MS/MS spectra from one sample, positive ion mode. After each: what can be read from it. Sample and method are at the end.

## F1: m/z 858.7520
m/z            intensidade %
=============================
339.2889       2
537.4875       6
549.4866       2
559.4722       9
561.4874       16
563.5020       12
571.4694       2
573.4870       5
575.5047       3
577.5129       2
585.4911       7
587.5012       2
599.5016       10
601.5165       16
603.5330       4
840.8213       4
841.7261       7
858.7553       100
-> triacylglycerol; TG 51:4; C54H96O6; [M+NH4]+. RT = 10.1 min.
Fragment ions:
  339.2889: C21H39O3+
  537.4875: C34H65O4+
  549.4866: C35H65O4+
  559.4722: C36H63O4+
  561.4874: C36H65O4+
  563.5020: C36H67O4+
  571.4694: C37H63O4+
  573.4870: C37H65O4+
  575.5047: C37H67O4+
  585.4911: C38H65O4+
  587.5012: C38H67O4+
  599.5016: C39H67O4+
  601.5165: C39H69O4+
  603.5330: C39H71O4+
  841.7261: C54H97O6+ (loss of NH3)
  858.7553: C54H100NO6+ precursor

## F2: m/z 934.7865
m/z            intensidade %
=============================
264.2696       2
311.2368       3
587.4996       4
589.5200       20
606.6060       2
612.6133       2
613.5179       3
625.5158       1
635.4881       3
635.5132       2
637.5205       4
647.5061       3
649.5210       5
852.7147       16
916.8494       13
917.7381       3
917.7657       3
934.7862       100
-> Ion formula C60H104NO6+; adduct and structure open. Likely class: Glycerolipids. Confidence 0.99. RT = 10.1 min.
Fragment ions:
  264.2696: C18H34N+
  311.2368: C22H31O+
  589.5200: C38H69O4+
  613.5179: C40H69O4+
  625.5158: C41H69O4+
  635.4881: C41H65NO4+•
  637.5205: C42H69O4+
  647.5061: C43H67O4+
  649.5210: C43H69O4+
  852.7147: C54H94NO6+ (loss of C6H10)
  917.7657: C60H101O6+ (loss of NH3)
  934.7862: C60H104NO6+ precursor

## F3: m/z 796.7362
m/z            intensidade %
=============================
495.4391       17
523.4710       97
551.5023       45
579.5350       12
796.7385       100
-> Lipid: TG 46:0 (C49H94O6, [M+NH4]+). RT = 10.3 min.
Fragment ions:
  495.4391: C31H59O4+
  523.4710: C33H63O4+
  551.5023: C35H67O4+
  579.5350: C37H71O4+
  796.7385: C49H98NO6+ precursor

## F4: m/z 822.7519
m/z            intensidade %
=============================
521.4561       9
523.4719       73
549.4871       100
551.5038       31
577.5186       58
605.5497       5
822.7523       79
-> [M+NH4]+ of TG 48:1, C51H96O6 (rule-based lipid annotation). RT = 10.3 min.
Fragment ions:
  521.4561: C33H61O4+
  523.4719: C33H63O4+
  549.4871: C35H65O4+
  551.5038: C35H67O4+
  577.5186: C37H69O4+
  605.5497: C39H73O4+
  822.7523: C51H100NO6+ precursor

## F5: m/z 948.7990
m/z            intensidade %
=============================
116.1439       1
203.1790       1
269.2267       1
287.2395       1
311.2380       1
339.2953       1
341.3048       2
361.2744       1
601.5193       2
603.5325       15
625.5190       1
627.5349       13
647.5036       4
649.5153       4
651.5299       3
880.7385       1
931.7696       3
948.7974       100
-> Ion formula C61H106NO6+; adduct and structure open. Likely class: Glycerolipids. Confidence 1.00. RT = 10.3 min.
Fragment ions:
  203.1790: C15H23+
  269.2267: C20H29+
  311.2380: C22H31O+
  341.3048: C21H41O3+
  361.2744: C23H37O3+
  601.5193: C39H69O4+
  603.5325: C39H71O4+
  625.5190: C41H69O4+
  627.5349: C41H71O4+
  647.5036: C43H67O4+
  880.7385: C56H98NO6+ (loss of C5H8)
  948.7974: C61H106NO6+ precursor

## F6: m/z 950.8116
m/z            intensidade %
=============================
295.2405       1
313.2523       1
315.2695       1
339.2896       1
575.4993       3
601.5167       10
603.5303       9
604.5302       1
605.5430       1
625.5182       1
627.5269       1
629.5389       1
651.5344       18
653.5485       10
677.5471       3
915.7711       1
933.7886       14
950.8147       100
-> triacylglycerol; TG 58:7; C61H104O6; [M+NH4]+. RT = 10.3 min.
Fragment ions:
  313.2523: C22H33O+
  315.2695: C22H35O+
  339.2896: C21H39O3+
  601.5167: C39H69O4+
  651.5344: C43H71O4+
  653.5485: C43H73O4+
  677.5471: C45H73O4+
  933.7886: C61H105O6+ (loss of NH3)
  950.8147: C61H108NO6+ precursor

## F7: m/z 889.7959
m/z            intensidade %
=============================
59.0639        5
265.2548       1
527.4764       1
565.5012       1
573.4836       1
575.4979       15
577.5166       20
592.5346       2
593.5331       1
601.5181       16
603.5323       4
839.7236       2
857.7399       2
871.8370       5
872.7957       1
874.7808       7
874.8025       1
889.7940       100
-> Ion formula C55H105N2O6+; adduct and structure open. Another ion of the same compound would help confirm this. Confidence 0.96. RT = 10.4 min.
Fragment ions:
  265.2548: C18H33O+
  527.4764: C31H63N2O4+
  573.4836: C32H65N2O6+
  575.4979: C32H67N2O6+
  592.5346: C37H70NO4+
  889.7940: C55H105N2O6+ precursor

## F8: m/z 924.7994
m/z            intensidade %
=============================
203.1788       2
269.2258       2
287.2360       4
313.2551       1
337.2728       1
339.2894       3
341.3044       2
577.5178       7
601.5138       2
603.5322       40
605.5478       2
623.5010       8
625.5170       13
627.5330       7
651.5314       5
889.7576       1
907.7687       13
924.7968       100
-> Ion formula C59H106NO6+; adduct and structure open. Likely class: Glycerolipids. Confidence 1.00. RT = 10.4 min.
Fragment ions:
  203.1788: C15H23+
  269.2258: C20H29+
  287.2360: C20H31O+
  339.2894: C21H39O3+
  341.3044: C21H41O3+
  577.5178: C37H69O4+
  603.5322: C39H71O4+
  605.5478: C39H73O4+
  623.5010: C41H67O4+
  625.5170: C41H69O4+
  627.5330: C41H71O4+
  651.5314: C43H71O4+
  924.7968: C59H106NO6+ precursor

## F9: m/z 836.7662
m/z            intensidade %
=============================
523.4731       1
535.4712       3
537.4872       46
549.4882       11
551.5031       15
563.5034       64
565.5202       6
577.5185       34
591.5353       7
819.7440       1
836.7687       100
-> Level 3: TG 49:1 | C52H98O6 | [M+NH4]+. Sum composition; the individual chains are not resolved. RT = 10.4 min.
Fragment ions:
  535.4712: C34H63O4+
  537.4872: C34H65O4+
  549.4882: C35H65O4+
  551.5031: C35H67O4+
  563.5034: C36H67O4+
  565.5202: C36H69O4+
  577.5185: C37H69O4+
  591.5353: C38H71O4+
  836.7687: C52H102NO6+ precursor

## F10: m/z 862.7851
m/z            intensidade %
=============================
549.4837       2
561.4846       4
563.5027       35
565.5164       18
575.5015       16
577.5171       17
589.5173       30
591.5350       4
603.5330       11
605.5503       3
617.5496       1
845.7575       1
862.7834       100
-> Level 3: TG 51:2 | C54H100O6 | [M+NH4]+. Only the total of carbons and double bonds is known. RT = 10.5 min.
Fragment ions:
  561.4846: C36H65O4+
  563.5027: C36H67O4+
  565.5164: C36H69O4+
  575.5015: C37H67O4+
  577.5171: C37H69O4+
  589.5173: C38H69O4+
  591.5350: C38H71O4+
  603.5330: C39H71O4+
  605.5503: C39H73O4+
  845.7575: C54H101O6+ (loss of NH3)
  862.7834: C54H104NO6+ precursor

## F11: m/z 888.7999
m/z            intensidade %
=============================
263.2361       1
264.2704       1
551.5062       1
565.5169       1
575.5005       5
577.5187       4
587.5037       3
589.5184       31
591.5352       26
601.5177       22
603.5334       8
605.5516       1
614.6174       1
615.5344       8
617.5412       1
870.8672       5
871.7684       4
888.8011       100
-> Lipid: TG 53:3 (C56H102O6, [M+NH4]+). RT = 10.5 min.
Fragment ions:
  575.5005: C37H67O4+
  577.5187: C37H69O4+
  587.5037: C38H67O4+
  589.5184: C38H69O4+
  591.5352: C38H71O4+
  601.5177: C39H69O4+
  603.5334: C39H71O4+
  615.5344: C40H71O4+
  888.8011: C56H106NO6+ precursor

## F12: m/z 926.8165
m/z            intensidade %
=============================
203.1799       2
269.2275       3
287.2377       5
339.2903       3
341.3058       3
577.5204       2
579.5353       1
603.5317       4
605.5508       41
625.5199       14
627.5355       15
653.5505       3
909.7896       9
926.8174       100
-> [M+NH4]+ of TG 56:5, C59H104O6 (rule-based lipid annotation). RT = 10.5 min.
Fragment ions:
  203.1799: C15H23+
  269.2275: C20H29+
  287.2377: C20H31O+
  339.2903: C21H39O3+
  341.3058: C21H41O3+
  577.5204: C37H69O4+
  603.5317: C39H71O4+
  605.5508: C39H73O4+
  625.5199: C41H69O4+
  627.5355: C41H71O4+
  653.5505: C43H73O4+
  909.7896: C59H105O6+ (loss of NH3)
  926.8174: C59H108NO6+ precursor

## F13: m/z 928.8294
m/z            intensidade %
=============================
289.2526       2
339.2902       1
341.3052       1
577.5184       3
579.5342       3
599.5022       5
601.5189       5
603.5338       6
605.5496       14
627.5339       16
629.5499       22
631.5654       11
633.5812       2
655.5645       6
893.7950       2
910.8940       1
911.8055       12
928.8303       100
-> [M+NH4]+ of TG 56:4, C59H106O6 (rule-based lipid annotation). RT = 10.7 min.
Fragment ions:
  289.2526: C20H33O+
  577.5184: C37H69O4+
  579.5342: C37H71O4+
  599.5022: C39H67O4+
  601.5189: C39H69O4+
  603.5338: C39H71O4+
  605.5496: C39H73O4+
  627.5339: C41H71O4+
  629.5499: C41H73O4+
  631.5654: C41H75O4+
  633.5812: C41H77O4+
  655.5645: C43H75O4+
  893.7950: C59H105O5+ (loss of H2O + NH3)
  911.8055: C59H107O6+ (loss of NH3)
  928.8303: C59H110NO6+ precursor

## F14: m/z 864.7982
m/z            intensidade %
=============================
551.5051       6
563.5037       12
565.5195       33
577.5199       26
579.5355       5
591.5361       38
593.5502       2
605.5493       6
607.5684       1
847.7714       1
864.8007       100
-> [M+NH4]+ of TG 51:1, C54H102O6 (rule-based lipid annotation). RT = 10.7 min.
Fragment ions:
  551.5051: C35H67O4+
  563.5037: C36H67O4+
  565.5195: C36H69O4+
  577.5199: C37H69O4+
  579.5355: C37H71O4+
  591.5361: C38H71O4+
  593.5502: C38H73O4+
  605.5493: C39H73O4+
  864.8007: C54H106NO6+ precursor

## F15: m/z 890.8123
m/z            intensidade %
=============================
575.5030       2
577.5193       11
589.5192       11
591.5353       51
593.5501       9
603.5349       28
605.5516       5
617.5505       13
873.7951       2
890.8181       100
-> Lipid: TG 53:2 (C56H104O6, [M+NH4]+). RT = 10.7 min.
Fragment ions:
  577.5193: C37H69O4+
  589.5192: C38H69O4+
  591.5353: C38H71O4+
  593.5501: C38H73O4+
  603.5349: C39H71O4+
  605.5516: C39H73O4+
  617.5505: C40H73O4+
  890.8181: C56H108NO6+ precursor

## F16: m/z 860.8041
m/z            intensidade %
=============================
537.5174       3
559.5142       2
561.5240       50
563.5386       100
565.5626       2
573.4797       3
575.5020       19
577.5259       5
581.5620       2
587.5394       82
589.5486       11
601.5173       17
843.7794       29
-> [M+NH4]+ of TG O-52:3, C55H102O5; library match, given at the level the spectrum supports. Belongs to ether triacylglycerol. RT = 10.7 min.
Fragment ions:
  561.5240: C37H69O3+
  563.5386: C37H71O3+
  587.5394: C39H71O3+

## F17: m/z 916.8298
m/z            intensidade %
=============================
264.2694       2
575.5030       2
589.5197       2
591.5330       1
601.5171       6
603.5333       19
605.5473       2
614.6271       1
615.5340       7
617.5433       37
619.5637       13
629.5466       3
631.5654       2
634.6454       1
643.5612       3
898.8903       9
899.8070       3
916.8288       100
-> Level 3: TG 55:3 | C58H106O6 | [M+NH4]+. RT = 10.8 min.
Fragment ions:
  264.2694: C18H34N+
  575.5030: C37H67O4+
  589.5197: C38H69O4+
  601.5171: C39H69O4+
  603.5333: C39H71O4+
  605.5473: C39H73O4+
  615.5340: C40H71O4+
  619.5637: C40H75O4+
  631.5654: C41H75O4+
  899.8070: C58H107O6+ (loss of NH3)
  916.8288: C58H110NO6+ precursor

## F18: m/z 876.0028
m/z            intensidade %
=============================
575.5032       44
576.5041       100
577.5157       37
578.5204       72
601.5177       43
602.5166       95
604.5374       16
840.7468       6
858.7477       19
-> Not annotated. RT = 10.8 min

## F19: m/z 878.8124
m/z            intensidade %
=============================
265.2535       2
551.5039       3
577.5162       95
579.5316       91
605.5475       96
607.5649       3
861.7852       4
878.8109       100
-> [M+NH4]+ of TG 52:1, C55H104O6 (rule-based lipid annotation). RT = 10.8 min.
Fragment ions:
  577.5162: C37H69O4+
  579.5316: C37H71O4+
  605.5475: C39H73O4+
  878.8109: C55H108NO6+ precursor

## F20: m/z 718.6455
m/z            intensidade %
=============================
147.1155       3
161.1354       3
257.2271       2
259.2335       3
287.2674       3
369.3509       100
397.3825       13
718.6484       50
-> Lipid: CE 22:4 (C49H80O2, [M+NH4]+). RT = 10.8 min.
Fragment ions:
  369.3509: C27H45+
  397.3825: C29H49+
  718.6484: C49H84NO2+ precursor

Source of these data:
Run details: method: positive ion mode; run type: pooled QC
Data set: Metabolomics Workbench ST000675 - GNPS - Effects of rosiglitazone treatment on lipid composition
Keywords: Metabolomics Workbench, ST000675, MS analysis
MassIVE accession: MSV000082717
